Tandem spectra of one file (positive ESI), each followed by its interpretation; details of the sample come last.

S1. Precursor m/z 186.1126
strong (>30%): 140.1071 [C8H14NO+ loss of CH2O2] 75.0444 [C3H7O2+] 84.0810 [C5H10N+] 112.1122 [C7H14N+ loss of C2H2O3]
medium (5-30%): 186.1128 [C9H16NO3+ (precursor)] 158.1177 [C8H16NO2+ loss of CO] 86.0966 [C5H12N+] 57.0340 [C3H5O+] 84.0446 [C4H6NO+] 57.0705 [C4H9+] 74.0605 [C3H8NO+]
weak (<5%): 69.0702 [C5H9+] 70.0655 [C4H8N+] 130.1229 [C7H16NO+ loss of C2O2]
Ion formula C9H16NO3+; adduct and structure open. Observed at 2.6 min.

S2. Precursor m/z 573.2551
strong (>30%): 136.0758 [C8H10NO+] 70.0655 [C4H8N+] 86.0965 [C5H12N+]
medium (5-30%): 249.1596 [C14H21N2O2+] 297.1080 [C13H17N2O6+] 277.1531 84.0446 [C4H6NO+] 72.0810 [C4H10N+] 129.1021 [C6H13N2O+]
Ion formula C28H37N4O9+; adduct and structure open. Observed at 2.9 min.

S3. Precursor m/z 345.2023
strong (>30%): 345.2025 [C16H29N2O6+ (precursor)] 228.1236 [C11H18NO4+]
medium (5-30%): 70.0656 [C4H8N+] 101.0599 [C5H9O2+] 86.0966 [C5H12N+] 110.0714 84.0445 [C4H6NO+] 84.0810 [C5H10N+] 210.1127 [C11H16NO3+]
weak (<5%): 202.1070 [C9H16NO4+] 72.0813 [C4H10N+] 129.1030 [C6H13N2O+] 116.0704 [C5H10NO2+] 113.0596 [C6H9O2+] 327.1934 127.0866 [C6H11N2O+] 228.1014 [C14H14NO2+]
Best formula C16H28N2O6 as [M+H]+; not identified further. Observed at 2.0 min.

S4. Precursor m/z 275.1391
strong (>30%): 112.0758 [C6H10NO+] 140.0707 [C7H10NO2+] 130.0866 [C6H12NO2+] 84.0809 [C5H10N+] 257.1284 [C15H17N2O2+ loss of H2O] 275.1363 [C15H19N2O3+ (precursor)] 174.1025
medium (5-30%): 101.0599 [C5H9O2+] 84.0447 [C4H6NO+] 110.0713 70.0655 [C4H8N+] 86.0965 [C5H12N+] 120.0805 [C8H10N+] 55.0548 [C4H7+] 258.1098
weak (<5%): 229.1336 [C14H17N2O+ loss of CH2O2] 83.0494 [C5H7O+] 88.0397 [C3H6NO2+]
Ion C15H19N2O3+, likely [M+H]+ of C15H18N2O3; structure open. Observed at 2.5 min.
Chance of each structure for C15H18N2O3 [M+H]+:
  O=C(O)CCCCNCC(=O)c1c[nH]c2ccccc12 (in silico): 0.10
  not listed: 0.90

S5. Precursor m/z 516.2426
strong (>30%): 516.2429 [C23H35N5NaO7+ (precursor)] 403.1587 [C17H24N4NaO6+] 306.1057 70.0654 [C4H8N+]
medium (5-30%): 86.0966 [C5H12N+] 72.0811 [C4H10N+] 404.1601 235.1052 [C10H16N2NaO3+] 129.1024 [C6H13N2O+] 84.0808 [C5H10N+] 110.0715 [C5H8N3+]
weak (<5%): 84.0445 [C4H6NO+] 120.0808 [C8H10N+]
Ion C23H35N5NaO7+, likely [M+Na]+ of C23H35N5O7; structure open. Likely class: Polypeptides. Observed at 2.8 min.

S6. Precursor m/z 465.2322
strong (>30%): 465.2331 [C20H34N4NaO7+ (precursor)] 350.2054 [C16H29N3NaO4+] 352.1481 [C14H23N3NaO6+] 237.1213 [C10H18N2NaO3+]
medium (5-30%): 251.1365 [C11H20N2NaO3+] 70.0655 [C4H8N+] 138.0528 [C5H9NNaO2+] 255.0960 [C9H16N2NaO5+] 86.0965 [C5H12N+] 154.0836 [C6H13NNaO2+] 72.0811 [C4H10N+]
weak (<5%): 140.0682 [C5H11NNaO2+] 291.1320 [C13H20N2NaO4+] 84.0810 [C5H10N+] 261.0948 [C9H18NaO7+] 129.1025 [C6H13N2O+] 351.2095 219.1108 [C10H16N2NaO2+]
Ion C20H34N4NaO7+, likely [M+Na]+ of C20H34N4O7; structure open. Observed at 2.6 min.
Chance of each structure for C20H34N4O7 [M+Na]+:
  CCC(C)C(NC(=O)C1CCCN1C(=O)C(NC(=O)C(N)CC(=O)O)C(C)C)C(=O)O (in silico): 0.07
  CC(C)CC(NC(=O)C1CCCN1C(=O)C(NC(=O)C(N)CC(=O)O)C(C)C)C(=O)O (in silico): 0.05
  not listed: 0.88

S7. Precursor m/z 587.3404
strong (>30%): 70.0655 [C4H8N+] 254.1135 [C11H16N3O4+] 86.0966 [C5H12N+] 185.0923 [C8H13N2O3+] 157.0973 [C7H13N2O2+] 272.1243 [C11H18N3O5+] 60.0449 [C2H6NO+] 367.1978
medium (5-30%): 385.2081 [C17H29N4O6+] 167.0821 [C8H11N2O2+] 349.1865 201.1232 [C9H17N2O3+] 173.1285 [C8H17N2O2+] 203.1385 [C9H19N2O3+] 357.2140 [C16H29N4O5+] 339.2035 [C16H27N4O4+] 498.2948 199.1805 [C11H23N2O+]
Ion C26H47N6O9+, likely [M+H]+ of C26H46N6O9; structure open. Observed at 2.8 min.

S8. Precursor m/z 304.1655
strong (>30%): 72.0811 [C4H10N+] 159.0917 [C10H11N2+] 188.0707 [C11H10NO2+] 205.0976 [C11H13N2O2+ loss of C5H9NO] 287.1386 [C16H19N2O3+ loss of NH3] 144.0809 [C10H10N+] 70.0655 [C4H8N+]
medium (5-30%): 110.0713 [C5H8N3+] 132.0806 [C9H10N+] 170.0603 [C11H8NO+] 84.0810 [C5H10N+] 130.0653 [C9H8N+] 304.1641 [C16H22N3O3+ (precursor)] 120.0809 [C8H10N+] 116.0708 [C5H10NO2+] 84.0447 [C4H6NO+] 86.0966 [C5H12N+] 160.0962
C16H21N3O3, [M+H]+: Val-trp or an isomer (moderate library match). CC(C)C(N)C(=O)NC(Cc1c[nH]c2ccccc12)C(=O)O. Observed at 2.3 min.

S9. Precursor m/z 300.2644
strong (>30%): 86.0966 [C5H12N+] 300.2640 [C16H34N3O2+ (precursor)] 103.1232 [C5H15N2+]
medium (5-30%): 170.1540 [C10H20NO+] 70.0656 [C4H8N+] 198.1492 [C11H20NO2+]
weak (<5%): 84.0810 [C5H10N+]
Ion C16H34N3O2+, likely [M+H]+ of C16H33N3O2; structure open. Likely class: Carboxylic acids and derivatives. Observed at 3.0 min.

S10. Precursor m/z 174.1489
strong (>30%): 128.1434 [C8H18N+ loss of CH2O2]
medium (5-30%): 69.0702 [C5H9+] 59.0497 [C3H7O+] 56.9653
weak (<5%): 132.0806
Ion C9H20NO2+, likely [M+H]+ of C9H19NO2; structure open. Likely class: Carboxylic acids and derivatives. Observed at 2.9 min.
Chance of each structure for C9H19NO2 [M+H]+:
  2-Aminononanoic acid, CCCCCCCC(N)C(=O)O: 0.23
  not listed: 0.77

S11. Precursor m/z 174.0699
strong (>30%): 103.0326 [C3H7N2S+ loss of C3H5NO] 86.0602 [C4H8NO+ loss of C2H4N2S] 174.0698 [C6H12N3OS+ (precursor)]
medium (5-30%): 157.0433 [C6H9N2OS+ loss of NH3] 95.0605 [C5H7N2+ loss of CH5NOS] 70.0655 [C4H8N+] 72.0447 [C3H6NO+]
weak (<5%): 118.0651 115.0867 [C5H11N2O+ loss of CHNS] 145.0421
Ion C6H12N3OS+; neutral C6H11N3OS, RDBE 3; structure open. Observed at 1.7 min.

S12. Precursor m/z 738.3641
strong (>30%): 738.3648 [C31H53N7NaO12+ (precursor)] 70.0656 [C4H8N+] 508.2390
medium (5-30%): 423.1485 425.2027 349.1855 609.3204 395.1954 720.3541 [C31H51N7NaO11+ loss of H2O] 441.1608 236.1015 [C9H15N3NaO3+] 312.1163 338.2056 365.1432 522.2902 379.1918 294.1064 338.1683
Ion C31H53N7NaO12+, likely [M+Na]+ of C31H53N7O12; structure open. Observed at 2.8 min.

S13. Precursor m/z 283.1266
strong (>30%): 283.1262 [C11H20N2NaO5+ (precursor)] 170.0425 [C5H9NNaO4+] 70.0654 [C4H8N+] 84.0809 [C5H10N+]
medium (5-30%): 110.0713 86.0966 [C5H12N+] 89.0598 [C4H9O2+] 120.0809 [C8H10N+] 136.0759 [C8H10NO+] 72.0810 [C4H10N+] 265.1542 84.0446 [C4H6NO+] 156.0768 195.1129 [C10H15N2O2+ loss of CH5NaO3] 187.1075 [C8H15N2O3+ loss of C3H5NaO2]
weak (<5%): 152.0317 [C5H7NNaO3+] 224.9406
Ion C11H20N2NaO5+, likely [M+Na]+ of C11H20N2O5; structure open. Observed at 2.1 min.
Chance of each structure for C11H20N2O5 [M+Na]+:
  Isoleucylglutamate, CCC(C)C(N)C(=O)NC(CCC(=O)O)C(=O)O: 0.09
  Leu-Glu, CC(C)CC(N)C(=O)NC(CCC(=O)O)C(=O)O: 0.05
  not listed: 0.86

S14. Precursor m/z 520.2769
strong (>30%): 203.1027 [C8H15N2O4+] 70.0655 [C4H8N+] 120.0809 [C8H10N+]
medium (5-30%): 143.1180 [C7H15N2O+] 171.1128 [C8H15N2O2+] 350.1711 [C17H24N3O5+] 72.0811 [C4H10N+]
weak (<5%): 217.1339 [C13H17N2O+] 245.1289 [C14H17N2O2+]
Ion C25H38N5O7+, likely [M+H]+ of C25H37N5O7; structure open. Observed at 2.7 min.
Chance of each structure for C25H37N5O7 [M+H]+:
  CC(N)C(=O)NC(C(=O)NC(Cc1ccccc1)C(=O)N1CCCC1C(=O)NC(CO)C(=O)O)C(C)C (in silico): 0.14
  not listed: 0.86

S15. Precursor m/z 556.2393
strong (>30%): 70.0655 [C4H8N+] 136.0758 [C8H10NO+]
medium (5-30%): 116.0705 [C5H10NO2+] 173.0924 [C7H13N2O3+] 86.0966 [C5H12N+] 230.1136 [C9H16N3O4+] 72.0811 [C4H10N+] 84.0810 [C5H10N+] 84.0445 [C4H6NO+] 110.0715 [C5H8N3+] 127.0865 [C6H11N2O+]
weak (<5%): 126.0553 [C6H8NO2+]
Ion formula C27H34N5O8+; adduct and structure open. Observed at 2.4 min.

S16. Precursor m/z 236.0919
strong (>30%): 107.0491 [C7H7O+] 190.0864 [C11H12NO2+ loss of CH2O2] 75.0443 [C3H7O2+] 236.0911 [C12H14NO4+ (precursor)] 134.0602 [C8H8NO+]
medium (5-30%): 208.0974 [C11H14NO3+ loss of CO] 162.0909 [C10H12NO+ loss of C2H2O3] 192.1025 [C11H14NO2+ loss of CO2] 121.0649 [C8H9O+] 72.0812 [C4H10N+] 84.9599 172.0760 [C11H10NO+ loss of CH2O2 + H2O] 218.0821 [C12H12NO3+ loss of H2O] 84.0812 [C5H10N+] 92.0316 134.8417
Ion formula C12H14NO4+; adduct and structure open. Observed at 1.8 min.

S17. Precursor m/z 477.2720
strong (>30%): 70.0655 [C4H8N+] 136.0759 [C8H10NO+]
medium (5-30%): 116.0707 [C5H10NO2+] 72.0810 [C4H10N+] 86.0965 [C5H12N+] 279.1339 [C14H19N2O4+] 266.1122 199.1442 [C10H19N2O2+] 84.0809 [C5H10N+] 171.1493 [C9H19N2O+] 110.0715 [C5H8N3+] 129.1026 [C6H13N2O+] 84.0446 [C4H6NO+]
weak (<5%): 335.1717 [C16H23N4O4+]
Ion C24H37N4O6+, likely [M+H]+ of C24H36N4O6; structure open. Likely class: Polypeptides. Observed at 2.5 min.
Chance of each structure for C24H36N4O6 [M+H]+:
  CC(C)C(N)C(=O)NC(C(=O)NC(Cc1ccc(O)cc1)C(=O)N1CCCC1C(=O)O)C(C)C (in silico): 0.19
  not listed: 0.81

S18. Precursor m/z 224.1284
strong (>30%): 207.1016 [C12H15O3+ loss of NH3] 224.1283 [C12H18NO3+ (precursor)] 154.0864 [C8H12NO2+ loss of C4H6O]
medium (5-30%): 179.1067 [C11H15O2+ loss of CH3NO] 70.0655 [C4H8N+] 206.1170 [C12H16NO2+ loss of H2O] 138.0549 [C7H8NO2+ loss of C5H10O] 59.0496 [C3H7O+] 208.1057
weak (<5%): 178.0861 [C10H12NO2+ loss of C2H6O]
Ion formula C12H18NO3+; adduct and structure open. Observed at 2.4 min.

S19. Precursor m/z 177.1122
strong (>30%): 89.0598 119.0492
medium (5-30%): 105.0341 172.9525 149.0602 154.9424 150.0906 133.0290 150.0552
Unknown. Observed at 1.7 min.

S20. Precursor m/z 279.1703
strong (>30%): 86.0966 [C5H12N+]
medium (5-30%): 204.0440 124.0871 166.0866 [C9H12NO2+] 156.0116 120.0809 [C8H10N+] 69.0703 [C5H9+]
weak (<5%): 279.1706 [C15H23N2O3+ (precursor)]
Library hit: H-Leu-Phe-OH; C15H22N2O3; [M+H]+; CC(C)CC(N)C(=O)NC(Cc1ccccc1)C(=O)O. No standard was run, so an isomer is possible. Observed at 2.6 min.

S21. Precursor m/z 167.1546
strong (>30%): 167.1545 [C10H19N2+ (precursor)]
medium (5-30%): 150.1280 [C10H16N+ loss of NH3] 86.0966 [C5H12N+ loss of C5H7N] 84.9599 94.0652 [C6H8N+ loss of C4H11N]
weak (<5%): 84.0809 [C5H10N+ loss of C5H9N] 137.1073 [C8H13N2+ loss of C2H6] 125.0597 149.1074 93.0699 [C7H9+ loss of C3H10N2] 107.0856 [C8H11+ loss of C2H8N2] 120.0811 102.9702 82.0652 [C5H8N+ loss of C5H11N] 138.1150 116.9662 126.0552 121.0841
Ion formula C10H19N2+; adduct and structure open. Observed at 2.3 min.

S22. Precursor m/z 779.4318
strong (>30%): 70.0655 [C4H8N+] 227.1026 [C10H15N2O4+]
medium (5-30%): 199.1079 [C9H15N2O3+] 101.0711 [C4H9N2O+] 355.1614 169.1331 [C9H17N2O+] 229.1556 [C11H21N2O3+] 84.0445 [C4H6NO+] 244.1302 86.0966 [C5H12N+]
weak (<5%): 132.1021 [C6H14NO2+] 197.1288 [C10H17N2O2+] 126.0554 [C6H8NO2+] 240.0973 [C10H14N3O4+]
Ion C36H59N8O11+, likely [M+H]+ of C36H58N8O11; structure open. Observed at 2.7 min.

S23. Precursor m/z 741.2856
strong (>30%): 70.0655 [C4H8N+]
medium (5-30%): 84.0444 [C4H6NO+] 126.0551 [C6H8NO2+] 129.1026 [C6H13N2O+] 86.0970 [C5H12N+] 84.0809 [C5H10N+] 174.8162 69.0439 [C3H5N2+] 50.0023 [C3N+]
Ion C36H42N6NaO10+, likely [M+Na]+ of C36H42N6O10; structure open. Likely class: Polypeptides. Another ion of the same compound would help confirm this. Observed at 2.8 min.

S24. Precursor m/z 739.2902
strong (>30%): 276.1346 [C14H18N3O3+] 277.1176 84.0446 [C4H6NO+] 115.0503 [C4H7N2O2+] 166.0866 [C9H12NO2+] 199.0716 [C8H11N2O4+] 120.0808 [C8H10N+] 217.0822 [C8H13N2O5+] 231.1132 [C13H15N2O2+] 129.0661 [C5H9N2O2+] 294.1455 101.0709 [C4H9N2O+]
medium (5-30%): 102.0550 [C4H8NO2+] 240.0979 [C10H14N3O4+] 189.0875 230.0776 [C8H12N3O5+] 203.0662 [C7H11N2O5+] 87.0555 [C3H7N2O+]
Ion C30H43N8O14+, likely [M+H]+ of C30H42N8O14; structure open. Observed at 1.9 min.

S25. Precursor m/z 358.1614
strong (>30%): 86.0965 [C5H12N+] 132.1020 [C6H14NO2+]
medium (5-30%): 181.0609 [C8H9N2O3+] 84.0445 [C4H6NO+] 70.0655 [C4H8N+] 88.0395 [C3H6NO2+] 227.0663 [C9H11N2O5+]
weak (<5%): 89.0597 [C4H9O2+] 84.0808 [C5H10N+] 294.1449 [C14H20N3O4+ loss of CH2O2 + H2O] 199.0709 [C8H11N2O4+] 72.0811 [C4H10N+] 133.0858 [C6H13O3+] 139.0501 [C6H7N2O2+]
Ion C15H24N3O7+, likely [M+H]+ of C15H23N3O7; structure open. Observed at 2.2 min.
Chance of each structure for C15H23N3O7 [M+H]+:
  CCC(C)C(NC(=O)C(CC(=O)O)NC(=O)C1CCC(=O)N1)C(=O)O (in silico): 0.14
  not listed: 0.86

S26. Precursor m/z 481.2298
strong (>30%): 86.0966 [C5H12N+] 120.0808 [C8H10N+]
medium (5-30%): 263.1023 [C13H15N2O4+] 70.0655 [C4H8N+] 219.1341 [C9H19N2O4+] 201.1237 [C9H17N2O3+] 235.1073 [C12H15N2O3+] 217.0973 [C12H13N2O2+] 110.0715 [C5H8N3+] 84.0809 [C5H10N+]
weak (<5%): 72.0813 [C4H10N+] 229.1551 [C11H21N2O3+] 376.1863 [C19H26N3O5+] 155.0817 [C7H11N2O2+]
Ion C22H33N4O8+, likely [M+H]+ of C22H32N4O8; structure open. Observed at 2.7 min.
Chance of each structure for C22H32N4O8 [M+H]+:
  CC(C)CC(NC(=O)C(CC(=O)O)NC(=O)C(N)Cc1ccccc1)C(=O)NC(CO)C(=O)O (in silico): 0.10
  not listed: 0.90

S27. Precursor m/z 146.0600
strong (>30%): 118.0652 [C8H8N+ loss of CO] 146.0601 [C9H8NO+ (precursor)]
medium (5-30%): 122.0193 119.0685
weak (<5%): 91.0543 [C7H7+ loss of C2HNO]
Ion formula C9H8NO+; adduct and structure open. Observed at 3.0 min.

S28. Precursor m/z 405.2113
strong (>30%): 405.2116 [C18H30N4NaO5+ (precursor)] 292.1266 [C12H19N3NaO4+] 70.0655 [C4H8N+] 195.0742 [C7H12N2NaO3+]
medium (5-30%): 86.0965 [C5H12N+] 84.0810 [C5H10N+] 129.1024 [C6H13N2O+] 72.0812 [C4H10N+]
weak (<5%): 84.0446 [C4H6NO+] 110.0712 [C5H8N3+] 136.0758 [C8H10NO+] 71.0689 120.0811 [C8H10N+]
Ion C18H30N4NaO5+, likely [M+Na]+ of C18H30N4O5; structure open. Observed at 2.2 min.
Chance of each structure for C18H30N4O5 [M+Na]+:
  CC(C)CC(NC(=O)C1CCCN1C(=O)C1CCCN1C(=O)CN)C(=O)O (in silico): 0.09
  CCC(C)C(NC(=O)C1CCCN1C(=O)C1CCCN1C(=O)CN)C(=O)O (in silico): 0.07
  not listed: 0.84

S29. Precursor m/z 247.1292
strong (>30%): 86.0965 [C5H12N+]
medium (5-30%): 107.0493 [C7H7O+] 87.1000 70.0655 [C4H8N+]
weak (<5%): 84.0809 [C5H10N+]
Ion C10H19N2O5+, likely [M+H]+ of C10H18N2O5; structure open. Observed at 1.6 min.
Chance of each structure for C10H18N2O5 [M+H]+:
  Ile-Asp, CCC(C)C(N)C(=O)NC(CC(=O)O)C(=O)O: 0.46
  Leu-Asp, CC(C)CC(N)C(=O)NC(CC(=O)O)C(=O)O: 0.06
  not listed: 0.48

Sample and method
Organism or sample type: Homo sapiens
MS platform: Q Exactive
Material: saliva
Time: 10:00 h
Extract: 80% methanol
Project: SEED - Saliva Dataset
MassIVE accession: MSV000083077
